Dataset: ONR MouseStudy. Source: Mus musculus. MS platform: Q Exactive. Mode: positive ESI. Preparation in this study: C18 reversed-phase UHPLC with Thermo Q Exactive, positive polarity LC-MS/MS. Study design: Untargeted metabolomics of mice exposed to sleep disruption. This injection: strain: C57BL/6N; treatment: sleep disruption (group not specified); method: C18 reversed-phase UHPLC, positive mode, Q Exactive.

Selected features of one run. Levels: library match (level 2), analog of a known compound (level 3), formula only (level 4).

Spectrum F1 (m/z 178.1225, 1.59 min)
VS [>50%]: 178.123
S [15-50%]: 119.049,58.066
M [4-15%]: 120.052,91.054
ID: Ion formula C11H16NO+; adduct and structure open. (p = 1.00).
Peak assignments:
  58.066 C3H8N+
  91.054 C7H7+ loss of C4H9NO
  119.049 C8H7O+ loss of C3H9N
  178.123 C11H16NO+ precursor
Ranked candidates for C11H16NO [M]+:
  (3-formylphenyl)methyl-trimethylazanium, C[N+](C)(C)Cc1cccc(C=O)c1: 34%
  (2-formylphenyl)methyl-trimethylazanium, C[N+](C)(C)Cc1ccccc1C=O: 27%
  trimethyl(phenacyl)azanium, C[N+](C)(C)CC(=O)c1ccccc1: 16%
  (4-formylphenyl)methyl-trimethylazanium, C[N+](C)(C)Cc1ccc(C=O)cc1: 4%
  something else: 19%

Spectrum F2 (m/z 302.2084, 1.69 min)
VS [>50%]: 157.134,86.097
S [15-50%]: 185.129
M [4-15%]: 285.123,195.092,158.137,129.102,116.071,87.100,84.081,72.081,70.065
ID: C14H28N3O4+; most likely C14H27N3O4 as [M+H]+. No structure assigned. (p = 0.99).
Peak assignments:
  70.065 C4H8N+
  72.081 C4H10N+
  84.081 C5H10N+
  86.097 C5H12N+
  116.071 C5H10NO2+
  129.102 C6H13N2O+
  157.134 C8H17N2O+
  185.129 C9H17N2O2+
Ranked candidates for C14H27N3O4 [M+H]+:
  Ala-Ile-Val, CCC(C)C(NC(=O)C(C)N)C(=O)NC(C(=O)O)C(C)C: 11%
  Ala-Leu-Val, CC(C)CC(NC(=O)C(C)N)C(=O)NC(C(=O)O)C(C)C: 5%
  something else: 84%

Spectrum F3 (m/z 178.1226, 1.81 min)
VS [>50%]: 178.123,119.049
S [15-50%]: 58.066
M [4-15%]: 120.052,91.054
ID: Ion formula C11H16NO+; adduct and structure open. Class: Benzene and substituted derivatives. (p = 1.00).
Peak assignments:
  58.066 C3H8N+
  91.054 C7H7+ loss of C4H9NO
  119.049 C8H7O+ loss of C3H9N
  178.123 C11H16NO+ precursor
Ranked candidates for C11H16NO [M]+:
  (3-formylphenyl)methyl-trimethylazanium, C[N+](C)(C)Cc1cccc(C=O)c1: 34%
  (2-formylphenyl)methyl-trimethylazanium, C[N+](C)(C)Cc1ccccc1C=O: 27%
  trimethyl(phenacyl)azanium, C[N+](C)(C)CC(=O)c1ccccc1: 16%
  (4-formylphenyl)methyl-trimethylazanium, C[N+](C)(C)Cc1ccc(C=O)cc1: 4%
  something else: 19%

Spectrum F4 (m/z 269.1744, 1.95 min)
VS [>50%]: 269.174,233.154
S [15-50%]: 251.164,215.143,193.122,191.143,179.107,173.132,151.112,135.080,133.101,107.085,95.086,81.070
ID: C15H25O4+; most likely C15H24O4 as [M+H]+. No structure assigned. (p = 0.89).
Peak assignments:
  81.070 C6H9+
  95.086 C7H11+
  107.085 C8H11+
  133.101 C10H13+
  135.080 C9H11O+
  151.112 C10H15O+
  173.132 C13H17+ loss of C2H8O4
  179.107 C11H15O2+ loss of C4H10O2
  191.143 C13H19O+ loss of C2H6O3
  193.122 C12H17O2+ loss of C3H8O2
  215.143 C15H19O+ loss of 3 H2O
  233.154 C15H21O2+ loss of 2 H2O
  251.164 C15H23O3+ loss of H2O
  269.174 C15H25O4+ precursor
Ranked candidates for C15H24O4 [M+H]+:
  Deoxydihydro-artemisinin, CC1CCC2C(C)C(O)OC3OC4(C)CCC1C32O4: 10%
  CC1CCC2C(C)COC3OC4(C)CCC1C32OO4: 3%
  something else: 87%

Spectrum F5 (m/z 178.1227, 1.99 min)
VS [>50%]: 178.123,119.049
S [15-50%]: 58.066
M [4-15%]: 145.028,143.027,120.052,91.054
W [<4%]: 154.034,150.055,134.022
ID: Ion formula C11H16NO+; adduct and structure open. (p = 1.00).
Peak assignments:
  58.066 C3H8N+
  91.054 C7H7+ loss of C4H9NO
  119.049 C8H7O+ loss of C3H9N
  178.123 C11H16NO+ precursor
Ranked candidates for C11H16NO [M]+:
  (3-formylphenyl)methyl-trimethylazanium, C[N+](C)(C)Cc1cccc(C=O)c1: 34%
  (2-formylphenyl)methyl-trimethylazanium, C[N+](C)(C)Cc1ccccc1C=O: 27%
  trimethyl(phenacyl)azanium, C[N+](C)(C)CC(=O)c1ccccc1: 16%
  (4-formylphenyl)methyl-trimethylazanium, C[N+](C)(C)Cc1ccc(C=O)cc1: 4%
  something else: 19%

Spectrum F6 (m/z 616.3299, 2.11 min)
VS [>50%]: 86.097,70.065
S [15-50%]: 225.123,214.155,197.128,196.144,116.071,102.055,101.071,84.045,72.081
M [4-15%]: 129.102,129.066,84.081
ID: C26H46N7O10+; most likely C26H45N7O10 as [M+H]+. No structure assigned. (p = 0.98).
Peak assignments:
  70.065 C4H8N+
  72.081 C4H10N+
  84.045 C4H6NO+
  84.081 C5H10N+
  86.097 C5H12N+
  101.071 C4H9N2O+
  102.055 C4H8NO2+
  116.071 C5H10NO2+
  129.066 C5H9N2O2+
  129.102 C6H13N2O+
  196.144 C10H18N3O+
  197.128 C10H17N2O2+
  214.155 C10H20N3O2+
  225.123 C11H17N2O3+

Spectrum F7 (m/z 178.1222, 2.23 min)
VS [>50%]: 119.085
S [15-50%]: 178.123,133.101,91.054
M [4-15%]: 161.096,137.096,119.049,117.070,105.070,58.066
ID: Ion formula C11H16NO+; adduct and structure open. (p = 1.00).
Peak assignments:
  58.066 C3H8N+
  91.054 C7H7+ loss of C4H9NO
  105.070 C8H9+ loss of C3H7NO
  117.070 C9H9+ loss of C2H7NO
  119.049 C8H7O+ loss of C3H9N
  119.085 C9H11+ loss of C2H5NO
  133.101 C10H13+ loss of CH3NO
  137.096 C9H13O+ loss of C2H3N
  161.096 C11H13O+ loss of NH3
  178.123 C11H16NO+ precursor

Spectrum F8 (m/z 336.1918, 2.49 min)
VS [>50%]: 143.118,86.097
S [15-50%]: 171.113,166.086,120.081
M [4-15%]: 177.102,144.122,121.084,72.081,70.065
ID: Ion formula C17H26N3O4+; adduct and structure open. (p = 1.00).
Peak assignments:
  70.065 C4H8N+
  72.081 C4H10N+
  86.097 C5H12N+
  120.081 C8H10N+
  143.118 C7H15N2O+
  166.086 C9H12NO2+
  171.113 C8H15N2O2+
  177.102 C10H13N2O+

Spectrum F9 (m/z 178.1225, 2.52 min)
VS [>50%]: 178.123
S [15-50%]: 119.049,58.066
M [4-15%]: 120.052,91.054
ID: Ion formula C11H16NO+; adduct and structure open. (p = 1.00).
Peak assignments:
  58.066 C3H8N+
  91.054 C7H7+ loss of C4H9NO
  119.049 C8H7O+ loss of C3H9N
  178.123 C11H16NO+ precursor
Ranked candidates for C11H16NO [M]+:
  (3-formylphenyl)methyl-trimethylazanium, C[N+](C)(C)Cc1cccc(C=O)c1: 34%
  (2-formylphenyl)methyl-trimethylazanium, C[N+](C)(C)Cc1ccccc1C=O: 27%
  trimethyl(phenacyl)azanium, C[N+](C)(C)CC(=O)c1ccccc1: 16%
  (4-formylphenyl)methyl-trimethylazanium, C[N+](C)(C)Cc1ccc(C=O)cc1: 4%
  something else: 19%

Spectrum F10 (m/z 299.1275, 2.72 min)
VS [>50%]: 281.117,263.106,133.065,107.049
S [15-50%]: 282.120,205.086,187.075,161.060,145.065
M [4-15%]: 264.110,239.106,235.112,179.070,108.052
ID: Tentative: Enterolactone (C18H18O4, [M+H]+), O=C1OCC(Cc2cccc(O)c2)C1Cc1cccc(O)c1, or a close isomer.
Peak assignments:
  107.049 C7H7O+
  133.065 C9H9O+
  145.065 C10H9O+
  161.060 C10H9O2+
  179.070 C10H11O3+
  187.075 C12H11O2+
  205.086 C12H13O3+ loss of C6H6O
  235.112 C17H15O+ loss of CH2O2 + H2O
  239.106 C16H15O2+ loss of C2H4O2
  263.106 C18H15O2+ loss of 2 H2O
  281.117 C18H17O3+ loss of H2O

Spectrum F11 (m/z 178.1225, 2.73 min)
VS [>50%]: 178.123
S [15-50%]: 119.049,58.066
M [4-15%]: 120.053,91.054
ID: Ion formula C11H16NO+; adduct and structure open. (p = 1.00).
Peak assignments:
  58.066 C3H8N+
  91.054 C7H7+ loss of C4H9NO
  119.049 C8H7O+ loss of C3H9N
  178.123 C11H16NO+ precursor
Ranked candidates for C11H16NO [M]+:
  (3-formylphenyl)methyl-trimethylazanium, C[N+](C)(C)Cc1cccc(C=O)c1: 34%
  (2-formylphenyl)methyl-trimethylazanium, C[N+](C)(C)Cc1ccccc1C=O: 27%
  trimethyl(phenacyl)azanium, C[N+](C)(C)CC(=O)c1ccccc1: 16%
  (4-formylphenyl)methyl-trimethylazanium, C[N+](C)(C)Cc1ccc(C=O)cc1: 4%
  something else: 19%

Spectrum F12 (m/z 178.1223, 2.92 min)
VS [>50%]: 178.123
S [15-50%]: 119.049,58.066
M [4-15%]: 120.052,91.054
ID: Ion formula C11H16NO+; adduct and structure open. Class: Benzene and substituted derivatives. (p = 1.00).
Peak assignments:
  58.066 C3H8N+
  91.054 C7H7+ loss of C4H9NO
  119.049 C8H7O+ loss of C3H9N
  178.123 C11H16NO+ precursor
Ranked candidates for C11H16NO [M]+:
  (3-formylphenyl)methyl-trimethylazanium, C[N+](C)(C)Cc1cccc(C=O)c1: 34%
  (2-formylphenyl)methyl-trimethylazanium, C[N+](C)(C)Cc1ccccc1C=O: 27%
  trimethyl(phenacyl)azanium, C[N+](C)(C)CC(=O)c1ccccc1: 16%
  (4-formylphenyl)methyl-trimethylazanium, C[N+](C)(C)Cc1ccc(C=O)cc1: 4%
  something else: 19%

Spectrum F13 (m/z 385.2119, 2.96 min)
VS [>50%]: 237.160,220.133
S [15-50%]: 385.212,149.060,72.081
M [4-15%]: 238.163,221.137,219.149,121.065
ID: Ion formula C22H29N2O4+; adduct and structure open. (p = 0.98).
Peak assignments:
  72.081 C4H10N+
  121.065 C8H9O+
  149.060 C9H9O2+
  219.149 C13H19N2O+
  220.133 C13H18NO2+
  237.160 C13H21N2O2+
  385.212 C22H29N2O4+ precursor

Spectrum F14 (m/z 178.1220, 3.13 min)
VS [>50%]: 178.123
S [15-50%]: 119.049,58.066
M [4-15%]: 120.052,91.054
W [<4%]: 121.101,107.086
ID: Ion formula C11H16NO+; adduct and structure open. (p = 1.00).
Peak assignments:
  58.066 C3H8N+
  91.054 C7H7+ loss of C4H9NO
  107.086 C8H11+ loss of C3H5NO
  119.049 C8H7O+ loss of C3H9N
  121.101 C9H13+ loss of C2H3NO
  178.123 C11H16NO+ precursor
Ranked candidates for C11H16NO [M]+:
  (3-formylphenyl)methyl-trimethylazanium, C[N+](C)(C)Cc1cccc(C=O)c1: 34%
  (2-formylphenyl)methyl-trimethylazanium, C[N+](C)(C)Cc1ccccc1C=O: 27%
  trimethyl(phenacyl)azanium, C[N+](C)(C)CC(=O)c1ccccc1: 16%
  (4-formylphenyl)methyl-trimethylazanium, C[N+](C)(C)Cc1ccc(C=O)cc1: 4%
  something else: 19%

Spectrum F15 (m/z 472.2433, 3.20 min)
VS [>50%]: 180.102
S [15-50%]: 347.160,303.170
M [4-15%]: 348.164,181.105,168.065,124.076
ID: Unknown.

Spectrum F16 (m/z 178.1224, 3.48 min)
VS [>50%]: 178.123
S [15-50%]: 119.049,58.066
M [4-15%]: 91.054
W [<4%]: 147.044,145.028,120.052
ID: Ion formula C11H16NO+; adduct and structure open. (p = 1.00).
Peak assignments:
  58.066 C3H8N+
  91.054 C7H7+ loss of C4H9NO
  119.049 C8H7O+ loss of C3H9N
  178.123 C11H16NO+ precursor
Ranked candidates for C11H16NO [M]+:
  (3-formylphenyl)methyl-trimethylazanium, C[N+](C)(C)Cc1cccc(C=O)c1: 34%
  (2-formylphenyl)methyl-trimethylazanium, C[N+](C)(C)Cc1ccccc1C=O: 27%
  trimethyl(phenacyl)azanium, C[N+](C)(C)CC(=O)c1ccccc1: 16%
  (4-formylphenyl)methyl-trimethylazanium, C[N+](C)(C)Cc1ccc(C=O)cc1: 4%
  something else: 19%

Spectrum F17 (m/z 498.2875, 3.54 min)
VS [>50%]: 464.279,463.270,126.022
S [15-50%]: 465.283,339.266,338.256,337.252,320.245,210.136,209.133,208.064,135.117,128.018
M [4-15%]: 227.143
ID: Ion formula C26H44NO6S+; adduct and structure open. Class: Steroids and steroid derivatives. (p = 0.99).
Peak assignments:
  126.022 C2H8NO3S+
  135.117 C10H15+
  208.064 C7H14NO4S+
  209.133 C16H17+
  227.143 C16H19O+
  320.245 C16H34NO5+
  337.252 C24H33O+
  338.256 C16H36NO6+

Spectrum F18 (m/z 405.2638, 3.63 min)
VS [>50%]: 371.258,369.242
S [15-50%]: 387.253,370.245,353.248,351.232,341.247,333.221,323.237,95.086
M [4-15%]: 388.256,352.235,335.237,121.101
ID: C24H37O5+; most likely C24H36O5 as [M+H]+. No structure assigned. Class: Steroids and steroid derivatives. (p = 0.81).
Peak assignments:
  95.086 C7H11+
  121.101 C9H13+
  323.237 C23H31O+ loss of CH6O4
  333.221 C24H29O+ loss of H8O4
  341.247 C23H33O2+ loss of CH2O2 + H2O
  351.232 C24H31O2+ loss of 3 H2O
  369.242 C24H33O3+ loss of 2 H2O
  387.253 C24H35O4+ loss of H2O
Ranked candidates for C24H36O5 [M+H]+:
  12alpha-hydroxy-3,7-diketocholanic acid, CC(CCC(=O)O)C1CCC2C3C(=O)CC4CC(=O)CCC4(C)C3CC(O)C12C: 15%
  3alpha,12alpha-Dihydroxy-6-oxo-5beta-chol-7-en-24-oic Acid, CC(CCC(=O)O)C1CCC2C3=CC(=O)C4CC(O)CCC4(C)C3CC(O)C21C: 9%
  6,7-diketolithocholic acid, CC(CCC(=O)O)C1CCC2C3C(=O)C(=O)C4CC(O)CCC4(C)C3CCC12C: 4%
  3alpha-Hydroxy-1,7-dioxo-5beta-cholan-24-oic Acid, CC(CCC(=O)O)C1CCC2C3C(=O)CC4CC(O)CC(=O)C4(C)C3CCC12C: 4%
  2beta,3beta-Dihydroxy-6-oxo-5alpha-chol-7-en-24-oic acid, CC(CCC(=O)O)C1CCC2C3=CC(=O)C4CC(O)C(O)CC4(C)C3CCC21C: 3%
  something else: 65%

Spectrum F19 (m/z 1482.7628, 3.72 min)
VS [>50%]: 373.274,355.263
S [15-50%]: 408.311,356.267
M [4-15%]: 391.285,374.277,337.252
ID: No confident match or formula.

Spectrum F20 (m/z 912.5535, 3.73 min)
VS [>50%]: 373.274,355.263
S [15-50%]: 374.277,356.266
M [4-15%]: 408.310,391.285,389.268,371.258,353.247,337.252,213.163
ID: Unknown.

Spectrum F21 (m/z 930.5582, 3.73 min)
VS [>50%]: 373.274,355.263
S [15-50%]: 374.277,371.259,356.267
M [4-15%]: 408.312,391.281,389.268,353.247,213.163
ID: No confident match or formula.

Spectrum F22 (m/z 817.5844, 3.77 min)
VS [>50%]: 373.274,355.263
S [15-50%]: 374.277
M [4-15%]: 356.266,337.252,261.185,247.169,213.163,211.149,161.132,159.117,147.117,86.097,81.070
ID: Ion formula C48H81O10+; adduct and structure open. (p = 1.00).
Peak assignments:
  81.070 C6H9+
  147.117 C11H15+
  159.117 C12H15+
  161.132 C12H17+
  211.149 C16H19+
  213.163 C16H21+
  247.169 C16H23O2+
  261.185 C17H25O2+
  337.252 C24H33O+
  355.263 C24H35O2+
  373.274 C24H37O3+
Ranked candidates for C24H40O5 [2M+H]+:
  cholic acid, CC(CCC(=O)O)C1CCC2C3C(O)CC4CC(O)CCC4(C)C3CC(O)C12C: 30%
  something else: 70%

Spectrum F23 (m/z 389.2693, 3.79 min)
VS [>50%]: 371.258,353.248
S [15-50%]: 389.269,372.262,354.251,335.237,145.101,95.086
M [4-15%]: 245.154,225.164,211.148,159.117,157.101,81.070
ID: Ion formula C24H37O4+; adduct and structure open. Class: Steroids and steroid derivatives. (p = 1.00).
Peak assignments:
  81.070 C6H9+
  95.086 C7H11+
  145.101 C11H13+
  157.101 C12H13+
  159.117 C12H15+
  211.148 C16H19+
  225.164 C17H21+
  245.154 C16H21O2+
  335.237 C24H31O+ loss of 3 H2O
  353.248 C24H33O2+ loss of 2 H2O
  371.258 C24H35O3+ loss of H2O
  389.269 C24H37O4+ precursor

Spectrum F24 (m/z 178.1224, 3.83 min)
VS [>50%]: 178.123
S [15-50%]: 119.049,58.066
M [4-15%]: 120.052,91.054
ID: Ion formula C11H16NO+; adduct and structure open. (p = 1.00).
Peak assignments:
  58.066 C3H8N+
  91.054 C7H7+ loss of C4H9NO
  119.049 C8H7O+ loss of C3H9N
  178.123 C11H16NO+ precursor
Ranked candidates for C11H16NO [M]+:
  (3-formylphenyl)methyl-trimethylazanium, C[N+](C)(C)Cc1cccc(C=O)c1: 34%
  (2-formylphenyl)methyl-trimethylazanium, C[N+](C)(C)Cc1ccccc1C=O: 27%
  trimethyl(phenacyl)azanium, C[N+](C)(C)CC(=O)c1ccccc1: 16%
  (4-formylphenyl)methyl-trimethylazanium, C[N+](C)(C)Cc1ccc(C=O)cc1: 4%
  something else: 19%

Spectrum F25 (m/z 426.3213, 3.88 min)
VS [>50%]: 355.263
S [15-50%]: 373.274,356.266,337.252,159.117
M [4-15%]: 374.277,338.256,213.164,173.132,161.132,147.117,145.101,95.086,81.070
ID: [M+NH4]+ of C24H40O5. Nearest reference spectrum cholic acid, CC(CCC(=O)O)C1CCC2C3C(O)CC4CC(O)CCC4(C)C3CC(O)C12C; the fit is partial, so an isomer is as likely.
Peak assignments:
  81.070 C6H9+
  95.086 C7H11+
  145.101 C11H13+
  147.117 C11H15+
  159.117 C12H15+
  161.132 C12H17+
  173.132 C13H17+
  213.164 C16H21+
  337.252 C24H33O+ loss of H11NO4
  355.263 C24H35O2+ loss of H9NO3
  373.274 C24H37O3+ loss of 2 H2O + NH3

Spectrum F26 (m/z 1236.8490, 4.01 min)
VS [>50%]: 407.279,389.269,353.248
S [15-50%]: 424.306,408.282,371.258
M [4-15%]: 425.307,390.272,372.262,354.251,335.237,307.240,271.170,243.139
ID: Not annotated.

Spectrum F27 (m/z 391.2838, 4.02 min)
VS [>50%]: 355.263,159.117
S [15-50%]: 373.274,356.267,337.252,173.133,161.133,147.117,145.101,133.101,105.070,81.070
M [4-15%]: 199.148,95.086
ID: Ion formula C24H39O4+; adduct and structure open. Class: Steroids and steroid derivatives. (p = 1.00).
Peak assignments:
  81.070 C6H9+
  95.086 C7H11+
  105.070 C8H9+
  133.101 C10H13+
  145.101 C11H13+
  147.117 C11H15+
  159.117 C12H15+
  161.133 C12H17+
  173.133 C13H17+
  199.148 C15H19+
  337.252 C24H33O+ loss of 3 H2O
  355.263 C24H35O2+ loss of 2 H2O
  373.274 C24H37O3+ loss of H2O

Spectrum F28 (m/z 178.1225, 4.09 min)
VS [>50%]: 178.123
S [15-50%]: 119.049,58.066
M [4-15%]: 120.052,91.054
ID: Ion formula C11H16NO+; adduct and structure open. (p = 1.00).
Peak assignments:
  58.066 C3H8N+
  91.054 C7H7+ loss of C4H9NO
  119.049 C8H7O+ loss of C3H9N
  178.123 C11H16NO+ precursor
Ranked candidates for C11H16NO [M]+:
  (3-formylphenyl)methyl-trimethylazanium, C[N+](C)(C)Cc1cccc(C=O)c1: 34%
  (2-formylphenyl)methyl-trimethylazanium, C[N+](C)(C)Cc1ccccc1C=O: 27%
  trimethyl(phenacyl)azanium, C[N+](C)(C)CC(=O)c1ccccc1: 16%
  (4-formylphenyl)methyl-trimethylazanium, C[N+](C)(C)Cc1ccc(C=O)cc1: 4%
  something else: 19%

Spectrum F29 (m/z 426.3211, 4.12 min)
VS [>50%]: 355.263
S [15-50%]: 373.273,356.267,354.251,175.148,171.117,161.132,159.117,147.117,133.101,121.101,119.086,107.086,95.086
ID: C24H44NO5+; most likely C24H40O5 as [M+NH4]+. No structure assigned. (p = 0.98).
Peak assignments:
  95.086 C7H11+
  107.086 C8H11+
  119.086 C9H11+
  121.101 C9H13+
  133.101 C10H13+
  147.117 C11H15+
  159.117 C12H15+
  161.132 C12H17+
  171.117 C13H15+
  175.148 C13H19+
  355.263 C24H35O2+ loss of H9NO3
  373.273 C24H37O3+ loss of 2 H2O + NH3
Ranked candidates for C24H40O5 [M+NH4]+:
  6a,12a-Dihydroxylithocholic acid, CC(CCC(=O)O)C1CCC2C3CC(O)C4CC(O)CCC4(C)C3CC(O)C12C: 6%
  3a,7a,14a-(OH)3-5b-cholanic acid, CC(CCC(=O)O)C1CCC2(O)C3C(O)CC4CC(O)CCC4(C)C3CCC12C: 4%
  cholic acid, CC(CCC(=O)O)C1CCC2C3C(O)CC4CC(O)CCC4(C)C3CC(O)C12C: 4%
  CC(CCC(=O)O)C1CCC2C3CCC4(O)CC(O)CCC4(C)C3CC(O)C12C: 4%
  CC(CCC(=O)O)C1CCC2C3C(O)CC4CC(O)CCC4(C)C3C(O)CC12C: 4%
  something else: 78%

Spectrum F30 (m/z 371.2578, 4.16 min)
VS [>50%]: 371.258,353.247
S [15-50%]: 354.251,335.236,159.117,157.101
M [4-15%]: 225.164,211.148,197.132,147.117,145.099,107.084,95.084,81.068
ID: Ion formula C24H35O3+; adduct and structure open. (p = 1.00).
Peak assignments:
  147.117 C11H15+
  157.101 C12H13+
  159.117 C12H15+
  197.132 C15H17+
  211.148 C16H19+
  225.164 C17H21+
  335.236 C24H31O+ loss of 2 H2O
  353.247 C24H33O2+ loss of H2O
  371.258 C24H35O3+ precursor

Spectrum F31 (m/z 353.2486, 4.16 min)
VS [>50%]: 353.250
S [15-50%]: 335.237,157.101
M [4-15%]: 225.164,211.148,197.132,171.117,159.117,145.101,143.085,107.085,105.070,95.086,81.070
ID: Ion formula C24H33O2+; adduct and structure open. Class: Steroids and steroid derivatives. Possibly formed in the source. (p = 0.99).
Peak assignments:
  81.070 C6H9+
  95.086 C7H11+
  105.070 C8H9+
  107.085 C8H11+
  143.085 C11H11+
  145.101 C11H13+
  157.101 C12H13+
  159.117 C12H15+
  171.117 C13H15+
  197.132 C15H17+
  211.148 C16H19+
  225.164 C17H21+
  335.237 C24H31O+ loss of H2O
  353.250 C24H33O2+ precursor

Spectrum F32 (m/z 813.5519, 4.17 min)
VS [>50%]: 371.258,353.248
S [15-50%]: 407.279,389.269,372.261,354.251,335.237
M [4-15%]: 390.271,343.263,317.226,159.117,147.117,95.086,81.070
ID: Ion formula C48H77O10+; adduct and structure open. Class: Steroids and steroid derivatives. (p = 1.00).
Peak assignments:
  81.070 C6H9+
  95.086 C7H11+
  147.117 C11H15+
  159.117 C12H15+
  317.226 C24H29+
  335.237 C24H31O+
  343.263 C23H35O2+
  353.248 C24H33O2+
  371.258 C24H35O3+
  389.269 C24H37O4+
  407.279 C24H39O5+

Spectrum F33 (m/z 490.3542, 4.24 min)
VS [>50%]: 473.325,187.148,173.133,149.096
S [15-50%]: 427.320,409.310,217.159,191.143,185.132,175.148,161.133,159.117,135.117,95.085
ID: C29H48NO5+; most likely C29H44O5 as [M+NH4]+. No structure assigned. (p = 0.93).
Peak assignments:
  95.085 C7H11+
  135.117 C10H15+
  149.096 C10H13O+
  159.117 C12H15+
  161.133 C12H17+
  173.133 C13H17+
  175.148 C13H19+
  185.132 C14H17+
  187.148 C14H19+
  191.143 C13H19O+
  217.159 C15H21O+
  409.310 C28H41O2+ loss of CH7NO3
  427.320 C28H43O3+ loss of CH5NO2
  473.325 C29H45O5+ loss of NH3
